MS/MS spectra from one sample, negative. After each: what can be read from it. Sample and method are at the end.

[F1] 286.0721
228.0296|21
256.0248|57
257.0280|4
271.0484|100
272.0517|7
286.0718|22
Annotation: Ion formula C15H12NO5-; adduct and structure open. Class: Quinolines and derivatives. Confidence 1.00. CE 27.5.
Peaks: 271.0484 = C14H9NO5-• | 286.0718 = C15H12NO5- precursor

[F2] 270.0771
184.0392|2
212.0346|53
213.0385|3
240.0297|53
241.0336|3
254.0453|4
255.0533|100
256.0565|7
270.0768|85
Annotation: Ion C15H12NO4-, likely [M-H]- of C15H13NO4; structure open. Confidence 0.98. CE 27.5.
Peaks: 255.0533 = C14H9NO4-• | 270.0768 = C15H12NO4- precursor

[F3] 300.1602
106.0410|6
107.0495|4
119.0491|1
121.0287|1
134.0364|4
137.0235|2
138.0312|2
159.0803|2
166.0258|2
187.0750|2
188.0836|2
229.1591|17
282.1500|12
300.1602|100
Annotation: Ion formula C18H22NO3-; adduct and structure open. Confidence 0.99. CE 27.5.
Peaks: 107.0495 = C7H7O- | 188.0836 = C12H12O2-• | 229.1591 = C16H21O- loss of C2HNO2 | 282.1500 = C18H20NO2- loss of H2O | 300.1602 = C18H22NO3- precursor

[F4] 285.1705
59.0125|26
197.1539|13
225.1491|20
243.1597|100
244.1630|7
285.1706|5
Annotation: Ion formula C15H25O5-; adduct and structure open. Class: Prenol lipids. Confidence 1.00. CE 27.5.
Peaks: 225.1491 = C13H21O3- loss of C2H4O2 | 243.1597 = C13H23O4- loss of C2H2O | 285.1706 = C15H25O5- precursor

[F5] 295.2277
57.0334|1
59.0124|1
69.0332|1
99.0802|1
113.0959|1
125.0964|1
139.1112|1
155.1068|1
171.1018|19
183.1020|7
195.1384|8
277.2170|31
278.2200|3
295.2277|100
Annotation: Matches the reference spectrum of FA 18:2;O: C18H32O3, ion [M-H]-. Only the carbons, unsaturation and extra oxygens of the chain are known. CE 27.5.
Peaks: 183.1020 = C10H15O3- | 195.1384 = C12H19O2- | 277.2170 = C18H29O2- loss of H2O | 295.2277 = C18H31O3- precursor

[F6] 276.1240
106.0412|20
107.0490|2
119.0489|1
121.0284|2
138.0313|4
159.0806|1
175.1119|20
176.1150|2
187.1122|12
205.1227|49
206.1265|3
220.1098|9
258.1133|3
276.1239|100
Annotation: Ion C15H18NO4-, likely [M-H]- of C15H19NO4; structure open. Confidence 0.93. CE 27.5.
Peaks: 187.1122 = C13H15O- loss of C2H3NO3 | 205.1227 = C13H17O2- loss of C2HNO2 | 220.1098 = C13H16O3-• | 258.1133 = C15H16NO3- loss of H2O | 276.1239 = C15H18NO4- precursor

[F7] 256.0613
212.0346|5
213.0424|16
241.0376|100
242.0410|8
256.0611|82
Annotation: Ion C14H10NO4-, likely [M-H]- of C14H11NO4; structure open. Confidence 0.99. CE 27.5.
Peaks: 241.0376 = C13H7NO4-• | 256.0611 = C14H10NO4- precursor
Candidates for C14H11NO4 [M-H]-, with the chance of each: 1,3-dihydroxy-5-methoxy-10H-acridin-9-one, COc1cccc2c(=O)c3c(O)cc(O)cc3[nH]c12 0.05 | 1,8-dihydroxy-3-methoxy-10H-acridin-9-one, COc1cc(O)c2c(=O)c3c(O)cccc3[nH]c2c1 0.05 | 1,7-dihydroxy-3-methoxy-10H-acridin-9-one, COc1cc(O)c2c(=O)c3cc(O)ccc3[nH]c2c1 0.04 | Claulansine J, COc1cc2c(cc1O)[nH]c1cc(O)c(C=O)cc12 0.03 | other 0.83

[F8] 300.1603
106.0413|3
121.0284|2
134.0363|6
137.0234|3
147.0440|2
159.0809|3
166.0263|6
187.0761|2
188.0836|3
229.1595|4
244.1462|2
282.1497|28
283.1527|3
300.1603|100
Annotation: Ion formula C18H22NO3-; adduct and structure open. Confidence 0.99. CE 27.5.
Peaks: 159.0809 = C11H11O- | 187.0761 = C12H11O2- | 188.0836 = C12H12O2-• | 229.1595 = C16H21O- loss of C2HNO2 | 282.1497 = C18H20NO2- loss of H2O | 300.1603 = C18H22NO3- precursor

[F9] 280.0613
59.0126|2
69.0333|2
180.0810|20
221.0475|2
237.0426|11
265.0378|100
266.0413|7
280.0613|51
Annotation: Ion C16H10NO4-, likely [M-H]- of C16H11NO4; structure open. Confidence 0.99. CE 27.5.
Candidates for C16H11NO4 [M-H]-, with the chance of each: 2-hydroxy-11-methoxy-7H-chromeno[3,4-b]indol-6-one, COc1cccc2[nH]c3c(=O)oc4ccc(O)cc4c3c12 0.12 | Aristolactam AIIIa, COc1c(O)cc2c3c(cc4ccc(O)cc4c13)N=C2O 0.10 | COc1c(O)cc2c3c(cc4c(O)cccc4c13)NC2=O 0.07 | 9-hydroxy-8-methoxy-11H-isochromeno[4,3-b]indol-5-one, COc1cc2c(cc1O)[nH]c1c3ccccc3c(=O)oc21 0.04 | other 0.67

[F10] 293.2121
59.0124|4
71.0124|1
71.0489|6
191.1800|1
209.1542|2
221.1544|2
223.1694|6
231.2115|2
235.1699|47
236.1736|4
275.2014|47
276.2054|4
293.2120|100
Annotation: Ion formula C18H29O3-; adduct and structure open. Confidence 1.00. CE 27.5.
Peaks: 209.1542 = C13H21O2- loss of C5H8O | 231.2115 = C17H27- loss of CH2O3 | 235.1699 = C15H23O2- loss of C3H6O | 275.2014 = C18H27O2- loss of H2O | 293.2120 = C18H29O3- precursor

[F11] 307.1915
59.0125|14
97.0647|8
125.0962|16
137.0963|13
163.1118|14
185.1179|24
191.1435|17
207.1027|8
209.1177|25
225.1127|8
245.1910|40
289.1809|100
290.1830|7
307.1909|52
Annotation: Ion formula C18H27O4-; adduct and structure open. Confidence 1.00. CE 27.5.
Peaks: 185.1179 = C10H17O3- | 191.1435 = C13H19O- | 207.1027 = C12H15O3- | 209.1177 = C12H17O3- loss of C6H10O | 225.1127 = C12H17O4- loss of C6H10 | 245.1910 = C17H25O- loss of CH2O3 | 289.1809 = C18H25O3- loss of H2O | 307.1909 = C18H27O4- precursor

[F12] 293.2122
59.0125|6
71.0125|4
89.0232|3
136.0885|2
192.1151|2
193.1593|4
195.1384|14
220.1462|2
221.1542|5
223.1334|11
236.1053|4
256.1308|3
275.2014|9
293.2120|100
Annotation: Ion formula C18H29O3-; adduct and structure open. Confidence 1.00. CE 27.5.
Peaks: 192.1151 = C12H16O2-• | 193.1593 = C13H21O- | 195.1384 = C12H19O2- loss of C6H10O | 220.1462 = C14H20O2-• | 221.1542 = C14H21O2- loss of C4H8O | 223.1334 = C13H19O3- loss of C5H10 | 275.2014 = C18H27O2- loss of H2O | 293.2120 = C18H29O3- precursor

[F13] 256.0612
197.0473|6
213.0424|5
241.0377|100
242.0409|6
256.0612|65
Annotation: Ion C14H10NO4-, likely [M-H]- of C14H11NO4; structure open. Confidence 0.99. CE 27.5.
Peaks: 241.0377 = C13H7NO4-• | 256.0612 = C14H10NO4- precursor
Candidates for C14H11NO4 [M-H]-, with the chance of each: 1,3-dihydroxy-5-methoxy-10H-acridin-9-one, COc1cccc2c(=O)c3c(O)cc(O)cc3[nH]c12 0.05 | 1,8-dihydroxy-3-methoxy-10H-acridin-9-one, COc1cc(O)c2c(=O)c3c(O)cccc3[nH]c2c1 0.05 | 1,7-dihydroxy-3-methoxy-10H-acridin-9-one, COc1cc(O)c2c(=O)c3cc(O)ccc3[nH]c2c1 0.04 | Claulansine J, COc1cc2c(cc1O)[nH]c1cc(O)c(C=O)cc12 0.03 | other 0.83

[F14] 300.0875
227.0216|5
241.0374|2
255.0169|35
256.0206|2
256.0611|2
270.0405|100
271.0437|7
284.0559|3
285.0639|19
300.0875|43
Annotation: Ion C16H14NO5-, likely [M-H]- of C16H15NO5; structure open. Class: Quinolines and derivatives. Confidence 0.98. CE 27.5.
Peaks: 270.0405 = C14H8NO5- loss of C2H6 | 285.0639 = C15H11NO5-• | 300.0875 = C16H14NO5- precursor
Candidates for C16H15NO5 [M-H]-, with the chance of each: Citrusinine I, COc1cc(O)c2c(=O)c3cccc(O)c3n(C)c2c1OC 0.10 | Citpressine I, COc1cc(O)c2c(=O)c3ccc(O)c(OC)c3n(C)c2c1 0.03 | other 0.87

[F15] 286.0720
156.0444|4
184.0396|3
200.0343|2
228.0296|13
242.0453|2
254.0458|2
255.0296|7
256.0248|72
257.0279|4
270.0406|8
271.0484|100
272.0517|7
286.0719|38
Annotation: Ion formula C15H12NO5-; adduct and structure open. Class: Quinolines and derivatives. Confidence 1.00. CE 27.5.
Peaks: 270.0406 = C14H8NO5- loss of CH4 | 271.0484 = C14H9NO5-• | 286.0719 = C15H12NO5- precursor

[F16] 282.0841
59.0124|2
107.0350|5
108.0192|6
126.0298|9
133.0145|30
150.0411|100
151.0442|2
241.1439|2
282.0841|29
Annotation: Putatively Guanosine (C10H13N5O5, [M-H]-): N=c1nc(O)c2ncn(C3OC(CO)C(O)C3O)c2[nH]1. (Nucleosides, nucleotides, and analogues / Purine nucleosides). CE 27.5.
Peaks: 107.0350 = C3H7O4- | 133.0145 = C4H5O5- | 150.0411 = C4H8NO5- | 282.0841 = C10H12N5O5- precursor

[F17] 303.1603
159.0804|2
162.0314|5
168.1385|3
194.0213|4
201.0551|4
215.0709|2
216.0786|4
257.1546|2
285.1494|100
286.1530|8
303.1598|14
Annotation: Ion formula C18H23O4-; adduct and structure open. Class: Steroids and steroid derivatives. Confidence 0.99. CE 27.5.
Peaks: 285.1494 = C18H21O3- loss of H2O | 303.1598 = C18H23O4- precursor

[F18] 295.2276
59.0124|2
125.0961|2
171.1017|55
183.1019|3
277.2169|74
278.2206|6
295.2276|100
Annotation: Lipid FA 18:2;O (C18H32O3, [M-H]-), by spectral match. The places of the oxygens and of any double bond are not determined. Belongs to fatty acid. CE 27.5.
Peaks: 277.2169 = C18H29O2- loss of H2O | 295.2276 = C18H31O3- precursor

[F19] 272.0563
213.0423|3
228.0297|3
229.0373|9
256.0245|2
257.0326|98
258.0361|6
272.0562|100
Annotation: Ion C14H10NO5-, likely [M-H]- of C14H11NO5; structure open. Confidence 0.95. CE 27.5.
Peaks: 257.0326 = C13H7NO5-• | 272.0562 = C14H10NO5- precursor
Candidates for C14H11NO5 [M-H]-, with the chance of each: (2-hydroxy-4-methoxy-5-nitrophenyl)-phenylmethanone, COc1cc(O)c(C(=O)c2ccccc2)cc1[N+](=O)[O-] 0.29 | 1,3,5-trihydroxy-4-methoxy-10H-acridin-9-one, COc1c(O)cc(O)c2c(=O)c3cccc(O)c3[nH]c12 0.06 | (5-hydroxy-4-methoxy-2-nitrophenyl)-phenylmethanone, COc1cc([N+](=O)[O-])c(C(=O)c2ccccc2)cc1O 0.04 | 1,6,8-trihydroxy-2-methoxy-10H-acridin-9-one, COc1ccc2[nH]c3cc(O)cc(O)c3c(=O)c2c1O 0.04 | other 0.57

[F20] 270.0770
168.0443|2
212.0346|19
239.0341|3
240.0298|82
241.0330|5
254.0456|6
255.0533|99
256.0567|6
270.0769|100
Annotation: Ion C15H12NO4-, likely [M-H]- of C15H13NO4; structure open. Confidence 0.98. CE 27.5.
Peaks: 254.0456 = C14H8NO4- loss of CH4 | 255.0533 = C14H9NO4-• | 270.0769 = C15H12NO4- precursor

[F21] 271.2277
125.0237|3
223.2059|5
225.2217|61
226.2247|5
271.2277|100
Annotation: Ion formula C16H31O3-; adduct and structure open. Class: Fatty Acyls. Confidence 1.00. CE 27.5.
Peaks: 225.2217 = C15H29O- loss of CH2O2 | 271.2277 = C16H31O3- precursor

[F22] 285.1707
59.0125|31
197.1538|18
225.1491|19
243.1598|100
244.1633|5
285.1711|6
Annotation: Ion formula C15H25O5-; adduct and structure open. Class: Prenol lipids. Confidence 1.00. CE 27.5.
Peaks: 225.1491 = C13H21O3- loss of C2H4O2 | 243.1598 = C13H23O4- loss of C2H2O | 285.1711 = C15H25O5- precursor

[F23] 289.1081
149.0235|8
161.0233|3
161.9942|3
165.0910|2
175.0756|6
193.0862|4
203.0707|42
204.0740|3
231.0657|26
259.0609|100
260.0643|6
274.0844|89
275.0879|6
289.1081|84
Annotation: Ion C16H17O5-, likely [M-H]- of C16H18O5; structure open. Class: Coumarins and derivatives. Confidence 0.99. CE 27.5.
Peaks: 203.0707 = C12H11O3- loss of C4H6O2 | 231.0657 = C13H11O4- loss of C3H6O | 259.0609 = C14H11O5- loss of C2H6 | 274.0844 = C15H14O5-• | 289.1081 = C16H17O5- precursor

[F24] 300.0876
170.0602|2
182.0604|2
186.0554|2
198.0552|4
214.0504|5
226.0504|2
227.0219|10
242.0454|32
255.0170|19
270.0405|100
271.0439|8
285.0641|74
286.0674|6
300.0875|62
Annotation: Ion C16H14NO5-, likely [M-H]- of C16H15NO5; structure open. Confidence 1.00. CE 27.5.
Peaks: 214.0504 = C12H8NO3- loss of C4H6O2 | 242.0454 = C13H8NO4- loss of C3H6O | 270.0405 = C14H8NO5- loss of C2H6 | 285.0641 = C15H11NO5-• | 300.0875 = C16H14NO5- precursor
Candidates for C16H15NO5 [M-H]-, with the chance of each: Citrusinine I, COc1cc(O)c2c(=O)c3cccc(O)c3n(C)c2c1OC 0.10 | Citpressine I, COc1cc(O)c2c(=O)c3ccc(O)c(OC)c3n(C)c2c1 0.03 | other 0.87

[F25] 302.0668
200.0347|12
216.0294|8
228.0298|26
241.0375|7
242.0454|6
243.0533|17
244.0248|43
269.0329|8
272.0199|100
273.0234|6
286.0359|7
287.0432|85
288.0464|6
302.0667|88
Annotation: Ion formula C15H12NO6-; adduct and structure open. Confidence 0.99. CE 27.5.
Peaks: 200.0347 = C11H6NO3- | 242.0454 = C13H8NO4- loss of C2H4O2 | 243.0533 = C13H9NO4-• | 286.0359 = C14H8NO6- loss of CH4 | 287.0432 = C14H9NO6-• | 302.0667 = C15H12NO6- precursor

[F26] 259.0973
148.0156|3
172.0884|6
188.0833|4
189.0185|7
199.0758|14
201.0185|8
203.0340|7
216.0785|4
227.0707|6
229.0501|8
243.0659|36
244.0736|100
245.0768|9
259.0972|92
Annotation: Ion formula C15H15O4-; adduct and structure open. Confidence 1.00. CE 27.5.
Peaks: 199.0758 = C13H11O2- loss of C2H4O2 | 227.0707 = C14H11O3- loss of CH4O | 229.0501 = C13H9O4- loss of C2H6 | 243.0659 = C14H11O4- loss of CH4 | 244.0736 = C14H12O4-• | 259.0972 = C15H15O4- precursor

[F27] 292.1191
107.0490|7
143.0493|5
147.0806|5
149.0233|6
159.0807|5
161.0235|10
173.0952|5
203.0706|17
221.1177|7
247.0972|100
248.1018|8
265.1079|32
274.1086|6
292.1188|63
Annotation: Ion formula C15H18NO5-; adduct and structure open. Confidence 0.91. CE 27.5.
Peaks: 221.1177 = C13H17O3- loss of C2HNO2 | 247.0972 = C14H15O4- loss of CH3NO | 265.1079 = C14H17O5- loss of HCN | 274.1086 = C15H16NO4- loss of H2O | 292.1188 = C15H18NO5- precursor

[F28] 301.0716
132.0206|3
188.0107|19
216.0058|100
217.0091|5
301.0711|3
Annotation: Ion C16H13O6-, likely [M-H]- of C16H14O6; structure open. Confidence 0.92. CE 27.5.
Candidates for C16H14O6 [M-H]-, with the chance of each: C=C(C)C(O)COc1c2ccoc2c(O)c2oc(=O)ccc12 0.14 | 9-hydroxy-4-(3-methyl-2-oxobutoxy)furo[3,2-g]chromen-7-one, CC(C)C(=O)COc1c2ccoc2c(O)c2oc(=O)ccc12 0.07 | other 0.79

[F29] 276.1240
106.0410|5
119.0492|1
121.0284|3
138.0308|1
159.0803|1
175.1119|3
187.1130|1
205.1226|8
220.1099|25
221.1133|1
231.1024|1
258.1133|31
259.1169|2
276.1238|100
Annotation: Ion C15H18NO4-, likely [M-H]- of C15H19NO4; structure open. Confidence 0.96. CE 27.5.
Peaks: 187.1130 = C13H15O- loss of C2H3NO3 | 220.1099 = C13H16O3-• | 231.1024 = C14H15O3- loss of CH3NO | 258.1133 = C15H16NO3- loss of H2O | 276.1238 = C15H18NO4- precursor

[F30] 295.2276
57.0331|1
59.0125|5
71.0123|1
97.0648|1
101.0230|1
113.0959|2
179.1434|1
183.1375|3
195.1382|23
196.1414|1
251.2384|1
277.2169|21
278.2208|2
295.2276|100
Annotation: [M-H]- of FA 18:2;O, C18H32O3; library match, given at the level the spectrum supports. The places of the oxygens and of any double bond are not determined. CE 27.5.
Peaks: 251.2384 = C17H31O- loss of CO2 | 277.2169 = C18H29O2- loss of H2O | 295.2276 = C18H31O3- precursor

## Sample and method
Study organism: Citrus trifoliata
Instrument: Q Exactive
Dataset: Reference metabolome of Citrus trifoliata, several tissues, redundant spectra removed
